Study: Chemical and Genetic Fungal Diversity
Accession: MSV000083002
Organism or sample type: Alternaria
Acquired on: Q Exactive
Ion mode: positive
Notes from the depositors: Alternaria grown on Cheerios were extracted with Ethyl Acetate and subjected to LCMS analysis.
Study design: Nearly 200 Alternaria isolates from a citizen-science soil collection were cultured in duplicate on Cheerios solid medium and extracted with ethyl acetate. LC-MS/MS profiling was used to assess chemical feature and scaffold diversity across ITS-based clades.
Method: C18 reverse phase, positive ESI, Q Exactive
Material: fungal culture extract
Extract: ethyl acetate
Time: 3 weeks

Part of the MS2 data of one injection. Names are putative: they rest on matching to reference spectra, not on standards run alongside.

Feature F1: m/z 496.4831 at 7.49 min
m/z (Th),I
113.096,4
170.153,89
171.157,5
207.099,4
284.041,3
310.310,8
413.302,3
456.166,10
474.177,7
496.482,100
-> Ion C30H62N3O2+, likely [M+H]+ of C30H61N3O2; structure open. Likely class: Fatty Acyls. Confidence 0.91.
Candidates for C30H61N3O2 [M+H]+, with the chance of each: CCCCCCCCCCCCCCCC(=O)NCCCCNCCCNC(=O)CCCCCC (in silico) (0.11); none of these (0.89)
Peaks: 113.096 C7H13O+; 170.153 C10H20NO+; 310.310 C20H40NO+ (loss of C10H22N2O); 496.482 precursor

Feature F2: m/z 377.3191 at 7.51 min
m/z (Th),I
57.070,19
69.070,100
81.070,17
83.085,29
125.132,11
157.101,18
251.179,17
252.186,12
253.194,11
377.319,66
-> The ion is C28H41+. Confidence 1.00.
Peaks: 57.070 C4H9+; 69.070 C5H9+; 81.070 C6H9+; 83.085 C6H11+; 125.132 C9H17+; 157.101 C12H13+; 251.179 C19H23+ (loss of C9H18); 252.186 C19H24+•; 253.194 C19H25+ (loss of C9H16); 377.319 precursor

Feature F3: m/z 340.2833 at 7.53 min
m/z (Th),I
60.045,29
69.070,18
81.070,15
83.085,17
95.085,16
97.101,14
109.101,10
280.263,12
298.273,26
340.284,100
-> Ion C20H38NO3+, likely [M+H]+ of C20H37NO3; structure open. Confidence 0.80.
Peaks: 60.045 C2H6NO+; 69.070 C5H9+; 81.070 C6H9+; 83.085 C6H11+; 95.085 C7H11+; 97.101 C7H13+; 109.101 C8H13+; 280.263 C18H34NO+ (loss of C2H4O2); 298.273 C18H36NO2+ (loss of C2H2O); 340.284 precursor

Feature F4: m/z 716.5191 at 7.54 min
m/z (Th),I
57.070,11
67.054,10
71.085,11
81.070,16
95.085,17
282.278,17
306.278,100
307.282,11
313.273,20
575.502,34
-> Level 3: PE 34:2 | C39H74NO8P | [M+H]+.
Peaks: 57.070 C4H9+; 67.054 C5H7+; 71.085 C5H11+; 81.070 C6H9+; 95.085 C7H11+; 282.278 C18H36NO+; 306.278 C20H36NO+; 313.273 C19H37O3+; 575.502 C37H67O4+ (loss of C2H8NO4P)

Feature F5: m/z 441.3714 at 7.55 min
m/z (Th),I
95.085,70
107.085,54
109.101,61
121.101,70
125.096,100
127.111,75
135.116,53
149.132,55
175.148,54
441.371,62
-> The ion is C30H49O2+. Likely class: Prenol lipids. Confidence 1.00.
Peaks: 95.085 C7H11+; 107.085 C8H11+; 109.101 C8H13+; 125.096 C8H13O+; 127.111 C8H15O+; 135.116 C10H15+; 149.132 C11H17+; 175.148 C13H19+; 441.371 precursor

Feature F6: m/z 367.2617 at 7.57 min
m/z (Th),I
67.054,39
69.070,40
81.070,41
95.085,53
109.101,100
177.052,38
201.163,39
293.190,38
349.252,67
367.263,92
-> The ion is C25H35O2+. Likely class: Prenol lipids. Confidence 1.00.
Peaks: 67.054 C5H7+; 69.070 C5H9+; 81.070 C6H9+; 95.085 C7H11+; 109.101 C8H13+; 201.163 C15H21+ (loss of C10H14O2); 293.190 C21H25O+ (loss of C4H10O); 349.252 C25H33O+ (loss of H2O); 367.263 precursor

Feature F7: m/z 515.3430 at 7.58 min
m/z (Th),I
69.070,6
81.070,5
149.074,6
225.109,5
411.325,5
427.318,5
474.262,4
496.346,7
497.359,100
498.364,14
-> Unknown.

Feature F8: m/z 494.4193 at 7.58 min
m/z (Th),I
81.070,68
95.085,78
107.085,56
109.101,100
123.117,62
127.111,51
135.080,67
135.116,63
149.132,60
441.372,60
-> Ion C30H56NO4+, likely [M+NH4]+ of C30H52O4; structure open. Confidence 0.96.
Peaks: 81.070 C6H9+; 95.085 C7H11+; 107.085 C8H11+; 109.101 C8H13+; 123.117 C9H15+; 127.111 C8H15O+; 135.080 C9H11O+; 135.116 C10H15+; 149.132 C11H17+; 441.372 C30H49O2+ (loss of 2 H2O + NH3)

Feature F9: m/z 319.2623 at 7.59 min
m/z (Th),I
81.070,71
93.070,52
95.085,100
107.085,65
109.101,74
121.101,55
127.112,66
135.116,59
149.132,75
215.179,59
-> The ion is C21H35O2+. Confidence 1.00.
Peaks: 81.070 C6H9+; 93.070 C7H9+; 95.085 C7H11+; 107.085 C8H11+; 109.101 C8H13+; 127.112 C8H15O+ (loss of C13H20O); 135.116 C10H15+ (loss of C11H20O2); 149.132 C11H17+ (loss of C10H18O2); 215.179 C16H23+ (loss of C5H12O2)

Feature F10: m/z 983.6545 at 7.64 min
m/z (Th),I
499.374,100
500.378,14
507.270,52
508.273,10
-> Unassigned.

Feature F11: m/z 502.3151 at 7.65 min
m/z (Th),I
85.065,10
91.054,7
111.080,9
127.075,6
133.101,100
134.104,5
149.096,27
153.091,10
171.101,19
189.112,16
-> C29H40O6, [M+NH4]+: c1(CCC)ccc(C2OC(CCC)C3OC(c4ccc(CCC)cc4)OC(C(O)CO)C3O2)cc1 or an isomer (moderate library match). Compound class: Benzene and substituted derivatives.
Peaks: 85.065 C5H9O+; 91.054 C7H7+; 133.101 C10H13+; 149.096 C10H13O+; 153.091 C9H13O2+; 171.101 C9H15O3+; 189.112 C9H17O4+

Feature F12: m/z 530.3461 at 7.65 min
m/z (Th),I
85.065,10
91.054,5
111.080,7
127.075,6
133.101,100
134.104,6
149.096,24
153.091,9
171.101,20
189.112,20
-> The ion is C31H48NO6+. Likely class: Benzene and substituted derivatives. Confidence 0.97.
Peaks: 85.065 C5H9O+; 91.054 C7H7+; 111.080 C7H11O+; 127.075 C7H11O2+; 133.101 C10H13+; 149.096 C10H13O+; 153.091 C9H13O2+; 171.101 C9H15O3+; 189.112 C9H17O4+

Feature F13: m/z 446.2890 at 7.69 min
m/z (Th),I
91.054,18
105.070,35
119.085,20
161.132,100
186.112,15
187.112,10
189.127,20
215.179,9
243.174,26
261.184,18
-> The ion is C26H40NO5+. Confidence 0.99.
Peaks: 91.054 C7H7+; 105.070 C8H9+; 119.085 C9H11+; 161.132 C12H17+; 186.112 C9H16NO3+; 187.112 C13H15O+; 189.127 C13H17O+; 215.179 C16H23+; 243.174 C17H23O+; 261.184 C17H25O2+ (loss of C9H15NO3)

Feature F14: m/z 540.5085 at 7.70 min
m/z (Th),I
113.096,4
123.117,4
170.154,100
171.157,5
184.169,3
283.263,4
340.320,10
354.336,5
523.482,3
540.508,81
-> Ion formula probably C32H66N3O3+. Confidence 0.61.
Peaks: 113.096 C7H13O+; 123.117 C9H15+; 170.154 C10H20NO+; 283.263 C18H35O2+; 340.320 C21H42NO2+; 354.336 C22H44NO2+ (loss of C10H22N2O); 540.508 precursor

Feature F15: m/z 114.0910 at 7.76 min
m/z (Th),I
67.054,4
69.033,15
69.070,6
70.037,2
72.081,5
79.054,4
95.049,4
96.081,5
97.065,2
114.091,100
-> The ion is C6H12NO+. Confidence 1.00.
Peaks: 67.054 C5H7+ (loss of CH5NO); 69.033 C4H5O+ (loss of C2H7N); 69.070 C5H9+ (loss of CH3NO); 72.081 C4H10N+ (loss of C2H2O); 79.054 C6H7+ (loss of H2O + NH3); 96.081 C6H10N+ (loss of H2O); 97.065 C6H9O+ (loss of NH3); 114.091 precursor

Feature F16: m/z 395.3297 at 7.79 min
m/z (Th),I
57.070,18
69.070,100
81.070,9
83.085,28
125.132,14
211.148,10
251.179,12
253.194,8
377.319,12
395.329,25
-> Ion C28H43O+, likely [M+H]+ of C28H42O; structure open. Likely class: Steroids and steroid derivatives. Confidence 0.77.
Candidates, with the chance of each: CC(C)C(C)C=CC(C)C1CC=C2C3=C(CCC21C)C1(C)CCC(O)CC1=CC3 as [M+H]+ (0.34); Cerevisterol, CC(C)C(C)C=CC(C)C1CCC2C3=CC(O)C4(O)CC(O)CCC4(C)C3CCC21C as [M+H-2H2O]+ (0.14); none of these (0.52)
Peaks: 57.070 C4H9+; 69.070 C5H9+; 81.070 C6H9+; 83.085 C6H11+; 125.132 C9H17+; 211.148 C16H19+ (loss of C12H24O); 251.179 C19H23+ (loss of C9H20O); 253.194 C19H25+ (loss of C9H18O); 377.319 C28H41+ (loss of H2O); 395.329 precursor

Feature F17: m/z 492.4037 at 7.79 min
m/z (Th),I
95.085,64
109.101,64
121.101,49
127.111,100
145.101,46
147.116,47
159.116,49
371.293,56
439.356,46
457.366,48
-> Ion C30H54NO4+, likely [M+NH4]+ of C30H50O4; structure open. Confidence 0.93.
Peaks: 95.085 C7H11+; 109.101 C8H13+; 127.111 C8H15O+; 145.101 C11H13+; 147.116 C11H15+; 159.116 C12H15+; 439.356 C30H47O2+ (loss of 2 H2O + NH3); 457.366 C30H49O3+ (loss of H2O + NH3)

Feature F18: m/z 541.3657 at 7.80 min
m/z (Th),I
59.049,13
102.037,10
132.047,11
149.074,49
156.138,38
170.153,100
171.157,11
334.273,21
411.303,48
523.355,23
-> Ion C29H53N2O5S+, likely [M+H]+ of C29H52N2O5S; structure open. Likely class: Fatty Acyls. Confidence 0.92.
Candidates for C29H52N2O5S [M+H]+, with the chance of each: CCCCCC=CCC=CCCCCCCCC(=O)SCCNC(=O)CCNC(=O)C(O)C(C)(C)CO (in silico) (0.21); none of these (0.79)
Peaks: 59.049 C3H7O+; 102.037 C4H8NS+; 132.047 C5H10NOS+; 149.074 C5H13N2OS+; 156.138 C9H18NO+; 170.153 C10H20NO+; 334.273 C21H36NO2+; 411.303 C23H43N2O2S+ (loss of C6H10O3); 523.355 C29H51N2O4S+ (loss of H2O)

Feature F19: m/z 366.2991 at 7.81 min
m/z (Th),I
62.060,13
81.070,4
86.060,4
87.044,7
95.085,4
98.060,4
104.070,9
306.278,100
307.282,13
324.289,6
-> Ion C22H40NO3+, likely [M+H]+ of C22H39NO3; structure open. Confidence 0.84.
Candidates for C22H39NO3 [M+H]+, with the chance of each: CCCCCC=CCC=CCCCCCCCC(=O)NCCOC(C)=O (in silico) (0.22); none of these (0.78)
Peaks: 62.060 C2H8NO+; 86.060 C4H8NO+; 87.044 C4H7O2+; 98.060 C5H8NO+; 104.070 C4H10NO2+; 306.278 C20H36NO+ (loss of C2H4O2); 324.289 C20H38NO2+ (loss of C2H2O)

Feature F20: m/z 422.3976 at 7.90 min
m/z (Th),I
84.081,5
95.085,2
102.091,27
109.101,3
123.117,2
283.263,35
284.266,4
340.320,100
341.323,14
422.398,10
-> The ion is C27H52NO2+. Confidence 0.96.
Peaks: 84.081 C5H10N+; 102.091 C5H12NO+; 283.263 C18H35O2+ (loss of C9H17N); 340.320 C21H42NO2+ (loss of C6H10); 422.398 precursor
